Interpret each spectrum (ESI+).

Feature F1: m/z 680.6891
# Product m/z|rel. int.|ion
662.6793|999|C44H88NO2+ loss of H2O
312.3250|679|
292.2991|657|C20H38N+
60.0450|561|C2H6NO+
293.3025|561|
81.0703|522|C6H9+
67.0548|512|C5H7+
663.6827|492|
95.0858|433|C7H11+
368.3876|428|C24H50NO+
294.3145|398|
57.0706|355|C4H9+
82.0656|321|C5H8N+
70.0656|319|C4H8N+
69.0705|305|C5H9+
55.0549|269|C4H7+
109.1014|209|C8H13+
264.2678|195|C18H34N+
83.0859|187|C6H11+
71.0862|185|C5H11+
330.3353|146|
680.6902|129|C44H90NO3+ (precursor)
313.3291|125|
56.0502|123|C3H6N+
97.1016|122|C7H13+
369.3897|121|
265.2703|115|
79.0547|114|C6H7+
-> Likely formula C44H89NO3 ([M+H]+, ion C44H90NO3+). (p = 0.98). Retention 5.2 min.

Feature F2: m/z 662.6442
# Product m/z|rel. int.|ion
264.2677|999|C18H34N+
292.2991|666|C20H38N+
82.0656|522|C5H8N+
262.2522|300|C18H32N+
278.2834|270|C19H36N+
293.3024|229|
265.2715|172|
57.0705|165|C4H9+
67.0548|164|C5H7+
327.0760|131|
96.0808|126|C6H10N+
56.0502|125|C3H6N+
81.0703|123|C6H9+
95.0857|120|C7H11+
383.1396|109|
55.0550|103|C4H7+
93.0701|102|C7H9+
644.6335|101|C43H82NO2+ loss of H2O
79.0547|99|C6H7+
439.2034|98|
551.3295|92|
184.0733|83|
296.3317|83|C20H42N+
282.2791|80|C18H36NO+
69.0704|80|C5H9+
83.0857|77|C6H11+
495.2639|72|
310.3099|65|C20H40NO+
-> Cer 43:2;O2, C43H83NO3, [M+H]+; ceramide by its class-specific fragments. Retention 5.4 min.

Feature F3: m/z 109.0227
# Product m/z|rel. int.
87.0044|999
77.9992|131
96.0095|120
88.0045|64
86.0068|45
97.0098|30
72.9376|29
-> No annotation. Retention 6.1 min.

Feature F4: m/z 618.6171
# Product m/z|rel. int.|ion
264.2679|999|C18H34N+
250.2523|323|C17H32N+
82.0656|278|C5H8N+
265.2715|171|
282.2783|105|C18H36NO+
618.6170|89|C41H80NO2+ (precursor)
252.2683|75|C17H34N+
67.0548|68|C5H7+
56.0502|65|C3H6N+
81.0704|64|C6H9+
96.0811|62|C6H10N+
79.0547|62|C6H7+
95.0858|58|C7H11+
93.0701|49|C7H9+
251.2561|46|
57.0705|44|C4H9+
69.0704|42|C5H9+
55.0549|40|C4H7+
71.0861|29|
268.2625|29|
262.2524|28|
238.2527|27|
107.0858|25|
184.0732|25|
600.6055|25|
60.0450|24|
83.0859|22|
121.1012|21|
-> ceramide; Cer 41:1;O2; C41H81NO3; [M+H-H2O]+. Only the total of carbons and double bonds is known. Retention 5.5 min.

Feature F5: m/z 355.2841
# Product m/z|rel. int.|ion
95.0857|999|C7H11+
81.0704|937|C6H9+
72.0813|700|
83.0859|643|C6H11+
67.0547|610|C5H7+
69.0704|605|C5H9+
109.1014|586|C8H13+
55.0549|463|C4H7+
121.1011|460|C9H13+
57.0706|380|C4H9+
93.0703|344|C7H9+
355.2820|338|C21H39O4+ (precursor)
263.2361|335|C18H31O+ loss of C3H8O3
265.2523|299|C18H33O+ loss of C3H6O3
97.1015|289|C7H13+
79.0546|277|C6H7+
135.1170|273|C10H15+
247.2420|139|C18H31+
245.2267|132|C18H29+
90.0917|132|
149.1324|123|C11H17+
107.0858|112|C8H11+
71.0861|110|C5H11+
152.0565|110|
123.1167|104|C9H15+
91.0545|103|C7H7+
163.1474|98|
311.2925|98|
-> Ion formula C21H39O4+; adduct and structure open. (p = 0.93). Retention 7.1 min.

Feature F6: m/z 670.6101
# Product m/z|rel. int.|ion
670.6130|999|C42H81NNaO3+ (precursor)
81.0704|286|C6H9+
60.0450|278|C2H6NO+
650.6413|141|
95.0860|138|C7H11+
69.0705|137|C5H9+
57.0706|126|C4H9+
67.0549|105|C5H7+
282.2789|97|C18H36NO+
292.2994|51|
109.1018|51|C8H13+
264.2680|48|
83.0861|46|C6H11+
651.6486|44|
55.0550|42|C4H7+
79.0549|39|C6H7+
82.0654|38|C5H8N+
194.1179|31|C11H16NO2+
107.0855|29|C8H11+
71.0862|29|C5H11+
121.1016|29|C9H13+
450.7185|26|
70.0661|25|C4H8N+
635.1304|22|
548.0585|20|
147.1924|19|
93.0705|19|C7H9+
-> Lipid Cer 42:2;O2 (C42H81NO3, [M+Na]+); chains and positions are not fixed. Another ion of the same compound would help confirm this. (p = 0.92). Retention 5.4 min.

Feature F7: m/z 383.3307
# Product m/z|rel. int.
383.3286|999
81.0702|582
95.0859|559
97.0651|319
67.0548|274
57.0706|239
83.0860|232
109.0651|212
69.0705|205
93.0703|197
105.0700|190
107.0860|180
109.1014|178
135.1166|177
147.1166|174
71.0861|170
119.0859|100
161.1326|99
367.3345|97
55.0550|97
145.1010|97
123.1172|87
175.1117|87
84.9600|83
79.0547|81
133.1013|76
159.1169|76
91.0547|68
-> Not annotated. Retention 6.5 min.

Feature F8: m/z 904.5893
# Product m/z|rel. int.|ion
184.0732|999|C5H15NO4P+
627.5336|679|C41H71O4+
86.0968|319|C5H12N+
628.5360|284|
91.0546|244|C7H7+
67.0548|236|C5H7+
95.0858|221|C7H11+
341.3047|219|C21H41O3+
124.9997|213|C2H6O4P+
81.0703|211|C6H9+
79.0547|170|C6H7+
71.0861|150|C5H11+
286.9897|141|
93.0701|134|C7H9+
105.0700|127|C8H9+
69.0705|99|C5H9+
119.0857|94|C9H11+
85.1016|92|C6H13+
109.1012|81|C8H13+
283.0188|70|
98.9843|70|H4O4P+
629.5422|61|
83.0862|60|C6H11+
185.0763|56|
117.0700|53|C9H9+
97.1014|50|C7H13+
107.0858|48|C8H11+
603.5344|46|C39H71O4+
-> Tentative composition C47H87NO13P+. (p = 0.72). Retention 5.6 min.

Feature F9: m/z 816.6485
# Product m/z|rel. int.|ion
184.0731|999|C5H15NO4P+
86.0968|302|C5H12N+
124.9998|221|C2H6O4P+
185.0766|120|
60.0814|56|C3H10N+
70.0657|35|
98.9844|34|
87.1000|33|
71.0734|29|
104.1072|28|
84.0812|24|
186.0775|23|
-> phosphatidylcholine; PC 38:1; C46H90NO8P; [M+H]+. Retention 5.7 min.

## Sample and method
Organism or sample type: Mus musculus
MS platform: Q Exactive Plus
Material: liver
Method: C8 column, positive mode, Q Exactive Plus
Treatment: infected, benznidazole
Health: acute Chagas disease
Time: 17 days after infection
Strain: C3H/HeJ
Study: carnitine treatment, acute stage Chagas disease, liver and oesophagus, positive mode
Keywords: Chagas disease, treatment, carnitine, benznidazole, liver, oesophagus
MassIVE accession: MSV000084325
